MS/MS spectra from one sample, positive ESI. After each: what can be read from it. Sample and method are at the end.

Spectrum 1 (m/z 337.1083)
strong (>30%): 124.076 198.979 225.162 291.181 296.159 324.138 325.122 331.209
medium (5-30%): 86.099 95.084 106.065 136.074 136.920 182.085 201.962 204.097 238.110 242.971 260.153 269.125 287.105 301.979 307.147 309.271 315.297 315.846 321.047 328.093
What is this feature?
Not annotated. tR 3.8 min.

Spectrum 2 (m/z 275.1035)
strong (>30%): 114.037 [C5H8NS+] 257.094 [C11H17N2O3S+ (H2O lost)] 275.103 [C11H19N2O4S+ precursor]
medium (5-30%): 116.072 [C5H10NO2+] 132.048 [C5H10NOS+] 157.099 [C7H13N2O2+] 171.083 [C9H15OS+] 202.054 [C8H12NO3S+ (C3H7NO lost)] 252.871 258.096 262.097
weak (<5%): 81.061 98.061 [C5H8NO+] 110.072 115.035 117.067 [C4H9N2O2+] 131.983 134.060 [C8H8NO+] 143.087 [C11H11+] 170.976 177.116 181.010 190.997 238.057 254.147 257.146 261.097 272.135
Annotation?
Likely formula C11H18N2O4S ([M+H]+, ion C11H19N2O4S+). Likely class: Carboxylic acids and derivatives. tR 0.8 min.

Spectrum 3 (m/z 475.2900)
strong (>30%): 229.152 [C11H21N2O3+]
medium (5-30%): 120.081 [C8H10N+] 219.147 230.157 475.290 [C25H39N4O5+ precursor]
Best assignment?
Likely formula C25H38N4O5 ([M+H]+, ion C25H39N4O5+). tR 3.2 min.
Ranked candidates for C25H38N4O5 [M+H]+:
- CCC(C)C(NC(=O)C1CCCN1C(=O)C(Cc1ccccc1)NC(=O)C(N)C(C)C)C(=O)O (in silico) (12%)
- CC(C)CC(NC(=O)C1CCCN1C(=O)C(Cc1ccccc1)NC(=O)C(N)C(C)C)C(=O)O (in silico) (5%)
- none of these (83%)

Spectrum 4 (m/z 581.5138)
strong (>30%): 263.236 [C18H31O+] 281.247 [C18H33O2+]
medium (5-30%): 83.088 95.088 97.103 [C7H13+] 125.129 135.115 139.111 [C9H15O+] 140.066 161.133 [C12H17+] 165.124 169.169 179.144 [C12H19O+] 185.152 [C11H21O2+] 193.158 [C13H21O+] 199.124 199.174 202.903 211.167 245.223 247.891 264.242 281.214 282.254 283.263 [C18H35O2+] 343.771 352.801 545.493 [C36H65O3+ (2 H2O lost)]
Best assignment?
Ion formula C36H69O5+; adduct and structure open. tR 9.1 min.

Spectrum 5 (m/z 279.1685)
strong (>30%): 120.081 [C8H10N+] 279.170 [C15H23N2O3+ precursor]
medium (5-30%): 86.098 121.086 132.101 [C6H14NO2+]
weak (<5%): 233.161
Annotation?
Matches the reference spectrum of H-Phe-Leu-OH. Formula C15H22N2O3, ion [M+H]+, structure CC(C)CC(NC(=O)C(N)Cc1ccccc1)C(=O)O. The isomer Phenylalanylisoleucine (CCC(C)C(NC(=O)C(N)Cc1ccccc1)C(=O)O) fits about as well. Belongs to Organic acids and derivatives / Carboxylic acids and derivatives. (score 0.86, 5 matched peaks). tR 2.5 min.

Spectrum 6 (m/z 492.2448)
strong (>30%): 159.112 [C7H15N2O2+] 188.069 205.095 288.151 [C7H22N5O7+] 306.141 [C10H20N5O6+]
medium (5-30%): 146.059 159.089 173.088 187.105 191.095 195.157 199.179 [C11H23N2O+] 201.121 205.066 [C15H9O+] 214.163 224.144 [C16H18N+] 245.090 249.121 307.145 315.032 375.897 410.726 434.526 473.253 474.236 [C23H32N5O6+ (H2O lost)] 475.219 [C23H31N4O7+ (NH3 lost)] 489.206 492.252
Best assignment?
Likely formula C23H33N5O7 ([M+H]+, ion C23H34N5O7+). tR 2.6 min.
Ranked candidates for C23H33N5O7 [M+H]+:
- CC(C)C(NC(=O)C(N)CO)C(=O)NC(C(=O)NC(Cc1c[nH]c2ccccc12)C(=O)O)C(C)O (in silico) (18%)
- none of these (82%)

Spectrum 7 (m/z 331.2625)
strong (>30%): 331.262 [C22H35O2+ precursor]
medium (5-30%): 109.101 [C8H13+] 121.103 [C9H13+] 123.118 [C9H15+] 133.102 [C10H13+] 135.117 [C10H15+] 161.132 [C12H17+] 209.158
weak (<5%): 81.075 93.071 [C7H9+] 95.087 107.082 119.087 [C9H11+] 132.092 162.135 163.148 [C12H19+] 175.149 [C13H19+] 189.168 195.138 [C12H19O2+] 203.180 [C15H23+] 229.154 233.153 [C15H21O2+ (C7H14 lost)] 235.172 249.184 [C16H25O2+ (C6H10 lost)] 251.199 [C16H27O2+ (C6H8 lost)] 261.186 [C17H25O2+ (C5H10 lost)] 275.202 [C18H27O2+ (C4H8 lost)] 313.259
What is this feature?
Ion formula C22H35O2+; adduct and structure open. tR 7.2 min.

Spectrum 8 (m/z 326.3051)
strong (>30%): 326.306 [C20H40NO2+ precursor]
medium (5-30%): 308.293 [C20H38NO+ (H2O lost)] 309.277 [C20H37O2+ (NH3 lost)]
weak (<5%): 79.055 [C6H7+] 83.087 [C6H11+] 85.069 95.089 111.081 [C7H11O+] 118.087 [C5H12NO2+] 121.063 [C8H9O+] 135.117 [C10H15+] 151.151 165.014 196.117 239.276 247.248 265.257 275.969 297.867 301.147 303.187 309.128 309.242 311.319 315.956 322.657 324.188 324.269
Identity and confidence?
Ion formula C20H40NO2+; adduct and structure open. tR 6.8 min.

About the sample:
Sample origin: Homo sapiens
Instrument: impact
Preparation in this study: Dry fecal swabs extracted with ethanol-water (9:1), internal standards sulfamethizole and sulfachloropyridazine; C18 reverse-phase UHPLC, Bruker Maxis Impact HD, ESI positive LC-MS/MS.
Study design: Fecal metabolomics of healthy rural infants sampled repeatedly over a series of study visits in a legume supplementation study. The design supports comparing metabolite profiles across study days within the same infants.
Time: day 6
Material: feces
Extract: ethanol-water (9:1)
Clinical group: healthy
Method: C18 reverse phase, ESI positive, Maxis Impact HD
Dataset: Malawi Legume Study
